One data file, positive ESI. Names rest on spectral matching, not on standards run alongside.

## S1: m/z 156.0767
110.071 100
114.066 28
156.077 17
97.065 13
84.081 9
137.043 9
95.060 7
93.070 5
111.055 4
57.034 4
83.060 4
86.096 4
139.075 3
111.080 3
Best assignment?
C6H10N3O2+; most likely C6H9N3O2 as [M+H]+. No structure assigned. It comes off at 44 s.
Peaks: 84.081 C5H10N+ (CN2O2 lost); 95.060 C5H7N2+ (CH3NO2 lost); 110.071 C5H8N3+ (CH2O2 lost); 111.055 C5H7N2O+ (CH3NO lost); 114.066 C4H8N3O+ (C2H2O lost); 156.077 precursor
Candidates for C6H9N3O2 [M+H]+, with the chance of each: histidine, NC(Cc1c[nH]cn1)C(=O)O 0.48; other 0.52

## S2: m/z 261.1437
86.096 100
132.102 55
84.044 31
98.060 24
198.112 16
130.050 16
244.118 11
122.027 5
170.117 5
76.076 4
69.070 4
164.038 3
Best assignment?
Putatively gamma-Glutamylleucine (C11H20N2O5, [M+H]+): CC(C)CC(NC(=O)CCC(N)C(=O)O)C(=O)O Isomers are not excluded. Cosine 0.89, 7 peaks. It comes off at 44 s.
Peaks: 84.044 C4H6NO+ (C7H15NO4 lost); 86.096 C5H12N+ (C6H9NO5 lost); 130.050 C5H8NO3+ (C6H13NO2 lost); 132.102 C6H14NO2+ (C5H7NO3 lost); 170.117 C9H16NO2+ (C2H5NO3 lost); 198.112 C10H16NO3+ (CH5NO2 lost); 244.118 C11H18NO5+ (NH3 lost)

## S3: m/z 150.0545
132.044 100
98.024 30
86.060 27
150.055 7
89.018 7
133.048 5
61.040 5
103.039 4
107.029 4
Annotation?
The ion is C8H8NO2+. It comes off at 47 s.
Peaks: 98.024 C4H4NO2+ (C4H4 lost); 132.044 C8H6NO+ (H2O lost); 150.055 precursor

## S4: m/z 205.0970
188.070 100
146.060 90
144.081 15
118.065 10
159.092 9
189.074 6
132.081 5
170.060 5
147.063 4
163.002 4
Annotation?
Putatively Tryptophan (C11H12N2O2, [M+H]+): NC(Cc1c[nH]c2ccccc12)C(=O)O Ambiguous: O=C(O)CNCc1c[nH]c2ccccc12 fits too. Class: Organoheterocyclic compounds > Indoles and derivatives. It comes off at 48 s.
Peaks: 118.065 C8H8N+ (C3H5NO2 lost); 132.081 C9H10N+ (C2H3NO2 lost); 144.081 C10H10N+ (CH3NO2 lost); 146.060 C9H8NO+ (C2H5NO lost); 159.092 C10H11N2+ (CH2O2 lost); 170.060 C11H8NO+ (H2O + NH3 lost); 188.070 C11H10NO2+ (NH3 lost)

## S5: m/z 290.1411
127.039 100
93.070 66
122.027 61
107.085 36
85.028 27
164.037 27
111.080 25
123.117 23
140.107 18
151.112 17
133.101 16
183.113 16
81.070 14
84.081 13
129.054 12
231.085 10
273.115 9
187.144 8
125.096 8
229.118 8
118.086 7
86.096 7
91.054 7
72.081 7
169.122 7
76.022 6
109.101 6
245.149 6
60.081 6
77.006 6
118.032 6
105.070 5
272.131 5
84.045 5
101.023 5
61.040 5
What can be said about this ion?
Ion C13H24NO4S+; neutral C13H23NO4S, RDBE 3; structure open. It comes off at 48 s.
Peaks: 60.081 C3H10N+; 72.081 C4H10N+; 76.022 C2H6NS+; 77.006 C2H5OS+; 81.070 C6H9+; 84.045 C4H6NO+; 84.081 C5H10N+; 85.028 C4H5O2+; 86.096 C5H12N+; 91.054 C7H7+ (C6H17NO4S lost); 93.070 C7H9+ (C6H15NO4S lost); 101.023 C4H5O3+ (C9H19NOS lost); 105.070 C8H9+ (C5H15NO4S lost); 107.085 C8H11+ (C5H13NO4S lost); 109.101 C8H13+ (C5H11NO4S lost); 111.080 C7H11O+ (C6H13NO3S lost); 118.032 C4H8NOS+ (C9H16O3 lost); 118.086 C5H12NO2+ (C8H12O2S lost); 122.027 C3H8NO2S+ (C10H16O2 lost); 123.117 C9H15+ (C4H9NO4S lost); 125.096 C8H13O+ (C5H11NO3S lost); 127.039 C6H7O3+ (C7H17NOS lost); 129.054 C6H9O3+ (C7H15NOS lost); 133.101 C10H13+ (C3H11NO4S lost); 140.107 C8H14NO+ (C5H10O3S lost); 151.112 C10H15O+ (C3H9NO3S lost); 164.037 C5H10NO3S+ (C8H14O lost); 169.122 C10H17O2+ (C3H7NO2S lost); 272.131 C13H22NO3S+ (H2O lost); 273.115 C13H21O4S+ (NH3 lost)

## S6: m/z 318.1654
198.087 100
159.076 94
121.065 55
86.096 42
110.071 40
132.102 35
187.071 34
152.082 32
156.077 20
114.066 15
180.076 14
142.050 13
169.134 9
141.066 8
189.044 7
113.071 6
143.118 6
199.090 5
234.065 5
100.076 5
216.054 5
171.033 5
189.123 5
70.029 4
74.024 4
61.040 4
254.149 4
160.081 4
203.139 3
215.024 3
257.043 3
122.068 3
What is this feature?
C13H24N3O6+; most likely C13H23N3O6 as [M+H]+. No structure assigned. It comes off at 49 s.
Peaks: 70.029 C3H4NO+; 74.024 C2H4NO2+; 86.096 C5H12N+; 100.076 C5H10NO+; 110.071 C5H8N3+; 113.071 C5H9N2O+; 114.066 C4H8N3O+; 121.065 C8H9O+ (C5H15N3O5 lost); 132.102 C6H14NO2+ (C7H10N2O4 lost); 141.066 C6H9N2O2+ (C7H15NO4 lost); 142.050 C6H8NO3+ (C7H16N2O3 lost); 143.118 C7H15N2O+ (C6H9NO5 lost); 152.082 C7H10N3O+ (C6H14O5 lost); 156.077 C6H10N3O2+ (C7H14O4 lost); 159.076 C6H11N2O3+ (C7H13NO3 lost); 169.134 C9H17N2O+ (C4H7NO5 lost); 187.071 C7H11N2O4+ (C6H13NO2 lost); 189.123 C8H17N2O3+ (C5H7NO3 lost); 198.087 C8H12N3O3+ (C5H12O3 lost)

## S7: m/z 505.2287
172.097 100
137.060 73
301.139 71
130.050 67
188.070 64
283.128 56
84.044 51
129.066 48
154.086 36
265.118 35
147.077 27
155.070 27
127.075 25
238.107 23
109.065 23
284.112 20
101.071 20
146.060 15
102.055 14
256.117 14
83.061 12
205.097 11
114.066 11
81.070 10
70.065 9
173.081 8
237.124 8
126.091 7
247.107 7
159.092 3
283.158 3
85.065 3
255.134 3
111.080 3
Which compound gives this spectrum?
C24H33N4O8+; most likely C24H32N4O8 as [M+H]+. No structure assigned. Likely class: Carboxylic acids and derivatives. It comes off at 50 s.
Peaks: 70.065 C4H8N+; 81.070 C6H9+; 83.061 C4H7N2+; 84.044 C4H6NO+; 101.071 C4H9N2O+; 102.055 C4H8NO2+; 109.065 C7H9O+; 114.066 C4H8N3O+; 126.091 C7H12NO+; 127.075 C7H11O2+; 129.066 C5H9N2O2+; 130.050 C5H8NO3+; 137.060 C8H9O2+; 146.060 C9H8NO+; 147.077 C5H11N2O3+; 154.086 C8H12NO2+; 155.070 C8H11O3+; 172.097 C8H14NO3+; 188.070 C11H10NO2+; 205.097 C11H13N2O2+; 237.124 C12H17N2O3+; 238.107 C12H16NO4+; 247.107 C13H15N2O3+; 265.118 C13H17N2O4+; 283.128 C13H19N2O5+; 284.112 C13H18NO6+; 301.139 C13H21N2O6+

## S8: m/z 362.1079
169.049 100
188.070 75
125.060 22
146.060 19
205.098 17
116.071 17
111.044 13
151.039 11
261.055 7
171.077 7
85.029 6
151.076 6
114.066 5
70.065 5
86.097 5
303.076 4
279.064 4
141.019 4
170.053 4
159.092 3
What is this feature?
The ion is C14H20NO10+. It comes off at 51 s.
Peaks: 85.029 C4H5O2+; 111.044 C6H7O2+; 125.060 C7H9O2+; 151.039 C8H7O3+; 151.076 C9H11O2+; 169.049 C8H9O4+ (C6H11NO6 lost); 188.070 C11H10NO2+ (C3H10O8 lost)

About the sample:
Source: Homo sapiens
Mass spectrometer: Q Exactive
Study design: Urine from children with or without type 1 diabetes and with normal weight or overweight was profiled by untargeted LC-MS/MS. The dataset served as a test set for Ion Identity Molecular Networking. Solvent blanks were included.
Method: C18 RP-UHPLC, positive mode, Q Exactive
Material: urine
Data set: IIN - Seed Urine Data
Accession: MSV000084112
